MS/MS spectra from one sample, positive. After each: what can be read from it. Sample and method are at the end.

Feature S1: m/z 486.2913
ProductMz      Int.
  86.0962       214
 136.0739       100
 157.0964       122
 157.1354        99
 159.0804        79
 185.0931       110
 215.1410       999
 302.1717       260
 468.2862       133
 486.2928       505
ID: C22H40N5O7+; most likely C22H39N5O7 as [M+H]+. No structure assigned. Likely class: Polypeptides. Observed at 139 s.
Annotated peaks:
486.2928 C22H40N5O7+ (precursor)
468.2862 C22H38N5O6+ (loss of H2O)
302.1717 C13H24N3O5+ (loss of C9H16N2O2)
215.1410 C10H19N2O3+
185.0931 C8H13N2O3+
159.0804 C11H11O+
86.0962 C5H12N+
Ranked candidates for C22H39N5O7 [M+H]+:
CC(C)CC(N)C(=O)NC(C)C(=O)NC(CO)C(=O)N1CCCC1C(=O)NC(C(=O)O)C(C)C (in silico) (9%)
CC(C)CC(NC(=O)C(C)N)C(=O)NC(CO)C(=O)N1CCCC1C(=O)NC(C(=O)O)C(C)C (in silico) (3%)
something else (88%)

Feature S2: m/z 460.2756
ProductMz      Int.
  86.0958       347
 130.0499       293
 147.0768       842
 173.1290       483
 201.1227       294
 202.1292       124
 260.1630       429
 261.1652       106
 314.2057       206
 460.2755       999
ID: C20H38N5O7+; most likely C20H37N5O7 as [M+H]+. No structure assigned. Observed at 142 s.
Annotated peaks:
460.2755 C20H38N5O7+ (precursor)
202.1292 C7H16N5O2+
201.1227 C9H17N2O3+
173.1290 C8H17N2O2+
147.0768 C5H11N2O3+
130.0499 C5H8NO3+
86.0958 C5H12N+

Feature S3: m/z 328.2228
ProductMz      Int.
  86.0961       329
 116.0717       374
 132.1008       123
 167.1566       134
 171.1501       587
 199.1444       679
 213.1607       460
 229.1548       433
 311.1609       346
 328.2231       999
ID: C16H30N3O4+; most likely C16H29N3O4 as [M+H]+. No structure assigned. Likely class: Carboxylic acids and derivatives. Observed at 147 s.
Annotated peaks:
328.2231 C16H30N3O4+ (precursor)
229.1548 C11H21N2O3+ (loss of C5H9NO)
213.1607 C11H21N2O2+ (loss of C5H9NO2)
199.1444 C10H19N2O2+ (loss of C6H11NO2)
171.1501 C9H19N2O+ (loss of C7H11NO3)
116.0717 C5H10NO2+
86.0961 C5H12N+

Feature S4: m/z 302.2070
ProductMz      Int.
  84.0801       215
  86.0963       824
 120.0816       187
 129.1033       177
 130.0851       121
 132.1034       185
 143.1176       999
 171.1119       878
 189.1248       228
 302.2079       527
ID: C14H28N3O4+; most likely C14H27N3O4 as [M+H]+. No structure assigned. Observed at 159 s.
Annotated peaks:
302.2079 C14H28N3O4+ (precursor)
189.1248 C8H17N2O3+ (loss of C6H11NO)
171.1119 C8H15N2O2+ (loss of C6H13NO2)
143.1176 C7H15N2O+ (loss of C7H13NO3)
132.1034 C6H14NO2+ (loss of C8H14N2O2)
129.1033 C6H13N2O+ (loss of C8H15NO3)
120.0816 C8H10N+ (loss of C6H18N2O4)
86.0963 C5H12N+
84.0801 C5H10N+
Ranked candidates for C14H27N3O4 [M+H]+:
Gly-Leu-Ile, CCC(C)C(NC(=O)C(CC(C)C)NC(=O)CN)C(=O)O (7%)
Gly-Leu-Leu, CC(C)CC(NC(=O)C(CC(C)C)NC(=O)CN)C(=O)O (5%)
CC(C)CC(N)C(=O)NCC(=O)NC(CC(C)C)C(=O)O (4%)
Gly-Ile-Leu, CCC(C)C(NC(=O)CN)C(=O)NC(CC(C)C)C(=O)O (4%)
Gly-Ile-Ile, CCC(C)C(NC(=O)C(NC(=O)CN)C(C)CC)C(=O)O (4%)
something else (76%)

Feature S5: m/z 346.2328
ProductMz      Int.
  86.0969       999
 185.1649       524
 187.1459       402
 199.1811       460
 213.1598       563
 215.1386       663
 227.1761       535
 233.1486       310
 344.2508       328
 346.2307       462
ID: C16H32N3O5+; most likely C16H31N3O5 as [M+H]+. No structure assigned. Observed at 160 s.
Annotated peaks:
346.2307 C16H32N3O5+ (precursor)
233.1486 C10H21N2O4+ (loss of C6H11NO)
227.1761 C12H23N2O2+ (loss of C4H9NO3)
215.1386 C10H19N2O3+ (loss of C6H13NO2)
213.1598 C11H21N2O2+ (loss of C5H11NO3)
199.1811 C11H23N2O+ (loss of C5H9NO4)
187.1459 C9H19N2O2+ (loss of C7H13NO3)
185.1649 C10H21N2O+ (loss of C6H11NO4)
86.0969 C5H12N+

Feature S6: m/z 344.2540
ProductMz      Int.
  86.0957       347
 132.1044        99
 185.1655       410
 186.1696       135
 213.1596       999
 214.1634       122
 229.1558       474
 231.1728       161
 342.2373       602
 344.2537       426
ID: C17H34N3O4+; most likely C17H33N3O4 as [M+H]+. No structure assigned. Observed at 167 s.
Annotated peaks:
344.2537 C17H34N3O4+ (precursor)
229.1558 C11H21N2O3+ (loss of C6H13NO)
213.1596 C11H21N2O2+ (loss of C6H13NO2)
185.1655 C10H21N2O+ (loss of C7H13NO3)
86.0957 C5H12N+

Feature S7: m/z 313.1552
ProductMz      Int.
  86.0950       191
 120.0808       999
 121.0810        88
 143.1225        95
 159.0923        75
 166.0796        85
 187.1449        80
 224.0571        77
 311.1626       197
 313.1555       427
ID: C18H21N2O3+; most likely C18H20N2O3 as [M+H]+. No structure assigned. Likely class: Carboxylic acids and derivatives. Observed at 168 s.
Annotated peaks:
313.1555 C18H21N2O3+ (precursor)
159.0923 C10H11N2+ (loss of C8H10O3)
120.0808 C8H10N+ (loss of C10H11NO3)
Ranked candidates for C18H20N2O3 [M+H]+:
Phe-Phe, NC(Cc1ccccc1)C(=O)NC(Cc1ccccc1)C(=O)O (26%)
something else (74%)

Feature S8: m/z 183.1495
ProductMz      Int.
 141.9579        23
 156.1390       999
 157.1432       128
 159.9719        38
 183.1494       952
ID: C10H19N2O+; most likely C10H18N2O as [M+H]+. No structure assigned. Observed at 205 s.
Annotated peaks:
183.1494 C10H19N2O+ (precursor)
156.1390 C9H18NO+ (loss of HCN)

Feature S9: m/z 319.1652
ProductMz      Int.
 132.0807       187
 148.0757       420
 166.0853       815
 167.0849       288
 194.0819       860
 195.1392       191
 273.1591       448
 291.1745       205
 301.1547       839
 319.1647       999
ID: C17H23N2O4+; most likely C17H22N2O4 as [M+H]+. No structure assigned. Observed at 213 s.
Annotated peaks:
319.1647 C17H23N2O4+ (precursor)
301.1547 C17H21N2O3+ (loss of H2O)
273.1591 C16H21N2O2+ (loss of CH2O2)
195.1392 C12H19O2+ (loss of C5H4N2O2)
194.0819 C10H12NO3+ (loss of C7H11NO)
167.0849 C13H11+ (loss of C4H12N2O4)
166.0853 C9H12NO2+ (loss of C8H11NO2)
148.0757 C9H10NO+ (loss of C8H13NO3)
132.0807 C9H10N+ (loss of C8H13NO4)
Ranked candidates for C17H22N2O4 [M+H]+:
CCc1c(Cc2[nH]c(C(=O)O)c(C)c2CC)[nH]c(C(=O)O)c1C (31%)
CCCN(C)C(=O)c1onc(-c2ccc(OC)cc2)c1C(C)O (4%)
something else (65%)

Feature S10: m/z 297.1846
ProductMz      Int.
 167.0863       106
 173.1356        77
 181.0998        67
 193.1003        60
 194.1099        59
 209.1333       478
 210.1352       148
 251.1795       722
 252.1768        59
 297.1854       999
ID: Ion formula C20H25O2+; adduct and structure open. Observed at 260 s.
Annotated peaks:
297.1854 C20H25O2+ (precursor)
251.1795 C19H23+ (loss of CH2O2)
209.1333 C16H17+ (loss of C4H8O2)
193.1003 C15H13+ (loss of C5H12O2)
167.0863 C13H11+ (loss of C7H14O2)

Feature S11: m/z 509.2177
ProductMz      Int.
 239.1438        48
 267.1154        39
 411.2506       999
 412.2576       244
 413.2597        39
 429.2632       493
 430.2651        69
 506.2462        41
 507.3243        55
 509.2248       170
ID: C24H38NaO8S+; most likely C24H38O8S as [M+Na]+. No structure assigned. Likely class: Steroids and steroid derivatives. Observed at 273 s.
Annotated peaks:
509.2248 C24H38NaO8S+ (precursor)
429.2632 C24H38NaO5+ (loss of SO3)
411.2506 C24H36NaO4+ (loss of H2O4S)
Ranked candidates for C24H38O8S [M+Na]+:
CC(CCC(=O)O)C1CCC2C3C(O)CC4CC(OS(=O)(=O)O)CCC4(C)C3CC(=O)C12C (in silico) (13%)
CC(CCC(=O)O)C1CCC2C3C(OS(=O)(=O)O)CC4CC(=O)CCC4(C)C3CC(O)C12C (13%)
CC(CCC(=O)O)C1CCC2C3C(=O)CC4CC(O)CCC4(C)C3CC(OS(=O)(=O)O)C12C (in silico) (3%)
something else (71%)

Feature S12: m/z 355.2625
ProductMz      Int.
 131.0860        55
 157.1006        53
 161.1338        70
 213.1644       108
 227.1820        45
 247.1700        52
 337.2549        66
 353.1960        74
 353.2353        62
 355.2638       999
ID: Ion formula C24H35O2+; adduct and structure open. May be an in-source fragment. Observed at 275 s.
Annotated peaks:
355.2638 C24H35O2+ (precursor)
337.2549 C24H33O+ (loss of H2O)
247.1700 C16H23O2+ (loss of C8H12)
213.1644 C16H21+ (loss of C8H14O2)
161.1338 C12H17+ (loss of C12H18O2)
157.1006 C12H13+ (loss of C12H22O2)
131.0860 C10H11+

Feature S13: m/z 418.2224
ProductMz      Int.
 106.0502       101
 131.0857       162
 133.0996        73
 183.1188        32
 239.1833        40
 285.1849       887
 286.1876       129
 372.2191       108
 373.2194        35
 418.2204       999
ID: Ion formula C23H32NO6+; adduct and structure open. Likely class: Prenol lipids. Observed at 290 s.
Annotated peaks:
418.2204 C23H32NO6+ (precursor)
372.2191 C22H30NO4+ (loss of CH2O2)
285.1849 C19H25O2+ (loss of C4H7NO4)
131.0857 C10H11+
106.0502 C3H8NO3+

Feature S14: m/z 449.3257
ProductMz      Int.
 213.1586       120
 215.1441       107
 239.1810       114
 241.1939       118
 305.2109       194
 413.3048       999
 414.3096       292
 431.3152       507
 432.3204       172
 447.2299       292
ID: Ion formula C27H45O5+; adduct and structure open. Likely class: Steroids and steroid derivatives. Observed at 297 s.
Annotated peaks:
431.3152 C27H43O4+ (loss of H2O)
413.3048 C27H41O3+ (loss of 2 H2O)
305.2109 C19H29O3+ (loss of C8H16O2)
241.1939 C18H25+
239.1810 C18H23+
215.1441 C15H19O+

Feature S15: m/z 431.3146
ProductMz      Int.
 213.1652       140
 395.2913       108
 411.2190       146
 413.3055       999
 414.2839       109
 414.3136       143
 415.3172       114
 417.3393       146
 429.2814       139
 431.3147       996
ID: Ion formula C27H43O4+; adduct and structure open. Observed at 298 s.
Annotated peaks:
431.3147 C27H43O4+ (precursor)
413.3055 C27H41O3+ (loss of H2O)
213.1652 C16H21+

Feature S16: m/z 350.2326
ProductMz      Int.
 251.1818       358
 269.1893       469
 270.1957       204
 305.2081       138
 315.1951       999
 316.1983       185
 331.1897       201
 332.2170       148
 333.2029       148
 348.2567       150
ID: Ion formula C20H32NO4+; adduct and structure open. Observed at 307 s.
Annotated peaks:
315.1951 C20H27O3+ (loss of H2O + NH3)
269.1893 C19H25O+ (loss of CH7NO3)
251.1818 C19H23+ (loss of CH9NO4)

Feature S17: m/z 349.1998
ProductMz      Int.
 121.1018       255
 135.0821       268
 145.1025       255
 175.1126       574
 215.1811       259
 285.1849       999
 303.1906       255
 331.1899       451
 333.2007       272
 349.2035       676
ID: C20H29O5+; most likely C20H28O5 as [M+H]+. No structure assigned. Observed at 323 s.
Annotated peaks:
349.2035 C20H29O5+ (precursor)
331.1899 C20H27O4+ (loss of H2O)
285.1849 C19H25O2+ (loss of CH2O2 + H2O)
215.1811 C16H23+ (loss of C4H6O5)
175.1126 C12H15O+ (loss of C8H14O4)
145.1025 C11H13+
135.0821 C9H11O+
121.1018 C9H13+

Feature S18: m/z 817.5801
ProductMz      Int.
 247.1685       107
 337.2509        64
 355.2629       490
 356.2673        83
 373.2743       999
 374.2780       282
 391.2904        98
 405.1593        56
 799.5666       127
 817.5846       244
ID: Ion formula C48H81O10+; adduct and structure open. Likely class: Steroids and steroid derivatives. Observed at 335 s.
Annotated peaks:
817.5846 C48H81O10+ (precursor)
799.5666 C48H79O9+ (loss of H2O)
373.2743 C24H37O3+
355.2629 C24H35O2+
337.2509 C24H33O+
247.1685 C16H23O2+

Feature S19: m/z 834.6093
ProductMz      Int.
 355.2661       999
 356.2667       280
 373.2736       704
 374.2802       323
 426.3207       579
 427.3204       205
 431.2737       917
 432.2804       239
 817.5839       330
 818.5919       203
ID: Ion formula C48H84NO10+; adduct and structure open. Observed at 339 s.
Annotated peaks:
817.5839 C48H81O10+ (loss of NH3)
431.2737 C33H35+
427.3204 C28H43O3+
426.3207 C24H44NO5+
373.2736 C24H37O3+
355.2661 C24H35O2+

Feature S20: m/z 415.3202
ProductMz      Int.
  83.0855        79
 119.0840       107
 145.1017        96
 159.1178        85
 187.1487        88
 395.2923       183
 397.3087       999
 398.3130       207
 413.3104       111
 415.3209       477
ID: Ion formula C27H43O3+; adduct and structure open. Likely class: Steroids and steroid derivatives. Observed at 347 s.
Annotated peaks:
415.3209 C27H43O3+ (precursor)
397.3087 C27H41O2+ (loss of H2O)
187.1487 C14H19+
159.1178 C12H15+
145.1017 C11H13+
83.0855 C6H11+

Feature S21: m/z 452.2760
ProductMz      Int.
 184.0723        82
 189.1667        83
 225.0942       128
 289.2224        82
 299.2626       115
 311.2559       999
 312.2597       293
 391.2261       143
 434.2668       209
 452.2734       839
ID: Formula only (level 4): ion C21H43NO7P+; adduct uncertain. Observed at 411 s.
Annotated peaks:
452.2734 C21H43NO7P+ (precursor)
434.2668 C21H41NO6P+ (loss of H2O)
391.2261 C19H36O6P+ (loss of C2H7NO)
184.0723 C5H15NO4P+

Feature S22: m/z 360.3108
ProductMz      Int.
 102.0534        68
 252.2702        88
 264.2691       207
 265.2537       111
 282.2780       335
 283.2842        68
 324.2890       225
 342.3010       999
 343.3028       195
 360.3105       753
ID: Tentative: Cer 20:0;O3 (C20H41NO4, [M+H]+). Compound class: ceramide. Observed at 460 s.
Annotated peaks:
360.3105 C20H42NO4+ (precursor)
342.3010 C20H40NO3+ (loss of H2O)
324.2890 C20H38NO2+ (loss of 2 H2O)
282.2780 C18H36NO+ (loss of C2H6O3)
265.2537 C18H33O+ (loss of C2H9NO3)
264.2691 C18H34N+ (loss of C2H8O4)
252.2702 C17H34N+ (loss of C3H8O4)

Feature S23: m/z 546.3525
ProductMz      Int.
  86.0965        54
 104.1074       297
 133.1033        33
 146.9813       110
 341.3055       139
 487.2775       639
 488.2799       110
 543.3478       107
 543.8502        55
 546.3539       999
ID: [M+Na]+ of C26H54NO7P. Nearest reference: LPC 18:0; the fit is partial. Branching and the place of the chain on the backbone are not determined. Observed at 506 s.
Annotated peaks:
487.2775 C23H45NaO7P+ (loss of C3H9N)
341.3055 C21H41O3+
146.9813 C2H5NaO4P+
104.1074 C5H14NO+
86.0965 C5H12N+

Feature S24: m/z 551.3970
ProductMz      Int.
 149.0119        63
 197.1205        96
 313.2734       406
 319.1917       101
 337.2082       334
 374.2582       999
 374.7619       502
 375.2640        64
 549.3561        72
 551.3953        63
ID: Unknown. Observed at 549 s.

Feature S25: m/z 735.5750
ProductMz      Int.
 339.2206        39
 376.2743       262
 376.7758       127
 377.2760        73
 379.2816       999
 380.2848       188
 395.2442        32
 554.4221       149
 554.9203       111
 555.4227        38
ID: Ion formula C42H80NaO8+; adduct and structure open. Observed at 590 s.
Annotated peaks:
379.2816 C21H40NaO4+

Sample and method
Species: Mus musculus
Instrument: maXis
Health: FVB NASH driven HCC, CD8ko
Time: 5 months
Genotype: Cd8a knockout
Extract: ethanol-water (9:1)
Treatment: high-fat diet
Method: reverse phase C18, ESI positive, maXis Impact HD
Strain: FVB
Material: feces
Antibiotics: none
Dataset: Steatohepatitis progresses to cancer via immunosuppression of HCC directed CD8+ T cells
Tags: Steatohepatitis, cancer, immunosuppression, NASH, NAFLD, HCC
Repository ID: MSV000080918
